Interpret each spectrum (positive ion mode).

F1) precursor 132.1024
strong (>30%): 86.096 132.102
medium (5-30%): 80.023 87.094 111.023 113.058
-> Ion C6H14NO2+, likely [M+H]+ of C6H13NO2; structure open. Class: Carboxylic acids and derivatives. Estimated probability 0.96. RT 6.5 min.
Chance of each structure for C6H13NO2 [M+H]+: Isoleucine, CCC(C)C(N)C(=O)O: 0.30; Leucine, CC(C)CC(N)C(=O)O: 0.04; not listed: 0.66
Peak assignments: 86.096 = C5H12N+ loss of CH2O2; 132.102 = precursor

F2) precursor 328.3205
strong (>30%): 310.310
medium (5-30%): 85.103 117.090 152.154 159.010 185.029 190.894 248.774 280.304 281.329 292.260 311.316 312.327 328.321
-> The ion is C20H42NO2+. Estimated probability 0.96. RT 6.2 min.
Chance of each structure for C20H41NO2 [M+H]+: N,N-Dimethylsphingosine, CCCCCCCCCCCCCC=CC(O)C(CO)N(C)C: 0.14; not listed: 0.86
Peak assignments: 117.090 = C6H13O2+; 310.310 = C20H40NO+ loss of H2O; 328.321 = precursor

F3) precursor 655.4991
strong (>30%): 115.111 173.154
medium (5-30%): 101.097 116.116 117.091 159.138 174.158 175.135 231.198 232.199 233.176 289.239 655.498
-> Ion C34H71O11+, likely [M+H]+ of C34H70O11; structure open. Class: Organooxygen compounds. Estimated probability 0.96. RT 7.0 min.
Chance of each structure for C34H70O11 [M+H]+: CCCCOC(C)COC(C)COC(C)COC(C)COC(C)COC(C)COC(C)COC(C)COC(C)COC(C)CO: 0.23; CCCCOCC(C)OCC(C)OCC(C)OCC(C)OCC(C)OCC(C)OCC(C)OCC(C)OCC(C)OCC(C)O (in silico): 0.08; not listed: 0.69
Peak assignments: 101.097 = C6H13O+; 115.111 = C7H15O+; 117.091 = C6H13O2+; 159.138 = C9H19O2+; 173.154 = C10H21O2+; 233.176 = C12H25O4+; 289.239 = C16H33O4+; 655.498 = precursor

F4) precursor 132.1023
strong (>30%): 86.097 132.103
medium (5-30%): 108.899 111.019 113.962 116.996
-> Ion C6H14NO2+, likely [M+H]+ of C6H13NO2; structure open. Class: Carboxylic acids and derivatives. Estimated probability 0.96. RT 6.0 min.
Chance of each structure for C6H13NO2 [M+H]+: Isoleucine, CCC(C)C(N)C(=O)O: 0.30; Leucine, CC(C)CC(N)C(=O)O: 0.04; not listed: 0.66
Peak assignments: 86.097 = C5H12N+ loss of CH2O2; 132.103 = precursor

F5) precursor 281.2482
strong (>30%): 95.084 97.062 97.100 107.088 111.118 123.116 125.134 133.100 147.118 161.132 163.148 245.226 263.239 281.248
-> The ion is C18H33O2+. Estimated probability 1.00. RT 6.3 min.
Peak assignments: 95.084 = C7H11+; 97.100 = C7H13+; 111.118 = C8H15+; 123.116 = C9H15+; 125.134 = C9H17+; 133.100 = C10H13+; 147.118 = C11H15+; 163.148 = C12H19+; 245.226 = C18H29+ loss of 2 H2O; 263.239 = C18H31O+ loss of H2O; 281.248 = precursor

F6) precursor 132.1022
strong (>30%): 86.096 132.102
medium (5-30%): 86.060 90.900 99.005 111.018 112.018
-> Ion C6H14NO2+, likely [M+H]+ of C6H13NO2; structure open. Class: Carboxylic acids and derivatives. Estimated probability 0.94. RT 6.5 min.
Chance of each structure for C6H13NO2 [M+H]+: Leucine, CC(C)CC(N)C(=O)O: 0.30; Isoleucine, CCC(C)C(N)C(=O)O: 0.06; not listed: 0.64
Peak assignments: 86.060 = C4H8NO+ loss of C2H6O; 86.096 = C5H12N+ loss of CH2O2; 132.102 = precursor

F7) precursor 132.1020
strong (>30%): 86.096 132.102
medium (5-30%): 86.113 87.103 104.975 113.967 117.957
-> Ion C6H14NO2+, likely [M+H]+ of C6H13NO2; structure open. Class: Carboxylic acids and derivatives. Estimated probability 0.97. RT 7.7 min.
Chance of each structure for C6H13NO2 [M+H]+: Leucine, CC(C)CC(N)C(=O)O: 0.30; Isoleucine, CCC(C)C(N)C(=O)O: 0.07; not listed: 0.63
Peak assignments: 86.096 = C5H12N+ loss of CH2O2; 132.102 = precursor

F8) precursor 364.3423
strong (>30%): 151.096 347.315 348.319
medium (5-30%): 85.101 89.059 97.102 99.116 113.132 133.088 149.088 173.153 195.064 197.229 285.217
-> Ion C20H46NO4+, likely [M+NH4]+ of C20H42O4; structure open. Class: Organooxygen compounds. Estimated probability 0.93. RT 7.6 min.
Chance of each structure for C20H42O4 [M+NH4]+: 2-[2-(2-tetradecoxyethoxy)ethoxy]ethanol, CCCCCCCCCCCCCCOCCOCCOCCO: 0.47; not listed: 0.53
Peak assignments: 85.101 = C6H13+; 97.102 = C7H13+; 99.116 = C7H15+; 113.132 = C8H17+; 151.096 = C6H15O4+; 173.153 = C10H21O2+; 347.315 = C20H43O4+ loss of NH3

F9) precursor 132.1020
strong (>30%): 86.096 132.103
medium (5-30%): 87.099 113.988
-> Ion C6H14NO2+, likely [M+H]+ of C6H13NO2; structure open. Class: Carboxylic acids and derivatives. Estimated probability 0.96. RT 7.1 min.
Chance of each structure for C6H13NO2 [M+H]+: Leucine, CC(C)CC(N)C(=O)O: 0.35; not listed: 0.65
Peak assignments: 86.096 = C5H12N+ loss of CH2O2; 132.103 = precursor

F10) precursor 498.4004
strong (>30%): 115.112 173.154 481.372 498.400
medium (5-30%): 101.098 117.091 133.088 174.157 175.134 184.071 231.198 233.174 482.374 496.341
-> The ion is C25H56NO8+. Class: Organooxygen compounds. Estimated probability 0.99. RT 6.2 min.
Peak assignments: 115.112 = C7H15O+; 117.091 = C6H13O2+; 173.154 = C10H21O2+; 175.134 = C9H19O3+; 233.174 = C12H25O4+; 481.372 = C25H53O8+ loss of NH3; 498.400 = precursor

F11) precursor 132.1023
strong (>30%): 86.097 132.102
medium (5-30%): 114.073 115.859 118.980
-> Ion C6H14NO2+, likely [M+H]+ of C6H13NO2; structure open. Class: Carboxylic acids and derivatives. Estimated probability 0.97. RT 7.1 min.
Chance of each structure for C6H13NO2 [M+H]+: Isoleucine, CCC(C)C(N)C(=O)O: 0.30; Leucine, CC(C)CC(N)C(=O)O: 0.04; not listed: 0.66
Peak assignments: 86.097 = C5H12N+ loss of CH2O2; 132.102 = precursor

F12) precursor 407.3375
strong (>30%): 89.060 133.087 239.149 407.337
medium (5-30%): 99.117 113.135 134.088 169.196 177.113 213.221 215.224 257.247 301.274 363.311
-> [M+H]+ of C22H46O6. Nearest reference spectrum Laureth-5, C(CCCCCCC)CCCCOCCOCCOCCOCCOCCO; the fit is partial, so an isomer is as likely. Branching and double-bond position are not determined by this spectrum. (Organic oxygen compounds > Organooxygen compounds). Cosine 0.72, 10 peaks. RT 6.9 min.
Peak assignments: 99.117 = C7H15+; 169.196 = C12H25+; 239.149 = C10H23O6+; 407.337 = precursor

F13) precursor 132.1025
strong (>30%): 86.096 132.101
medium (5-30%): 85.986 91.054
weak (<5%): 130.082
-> Ion C6H14NO2+, likely [M+H]+ of C6H13NO2; structure open. Class: Carboxylic acids and derivatives. Estimated probability 0.92. RT 7.1 min.
Chance of each structure for C6H13NO2 [M+H]+: Leucine, CC(C)CC(N)C(=O)O: 0.37; not listed: 0.63
Peak assignments: 86.096 = C5H12N+ loss of CH2O2; 132.101 = precursor

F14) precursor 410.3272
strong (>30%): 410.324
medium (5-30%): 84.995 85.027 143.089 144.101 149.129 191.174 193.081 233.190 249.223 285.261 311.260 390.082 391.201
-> Lipid: CAR 17:2 (C24H43NO4, [M+H]+). Double-bond position and branching are not determined. RT 6.0 min.
Peak assignments: 85.027 = C4H5O2+; 144.101 = C7H14NO2+; 233.190 = C16H25O+; 410.324 = precursor

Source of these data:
Sample origin: Homo sapiens
Instrument: maXis
Method: C18 positive ESI, maXis Q-TOF
Treatment: common beauty products applied
Material: skin swab, Armpit
Clinical group: healthy
Time: week 6
Title: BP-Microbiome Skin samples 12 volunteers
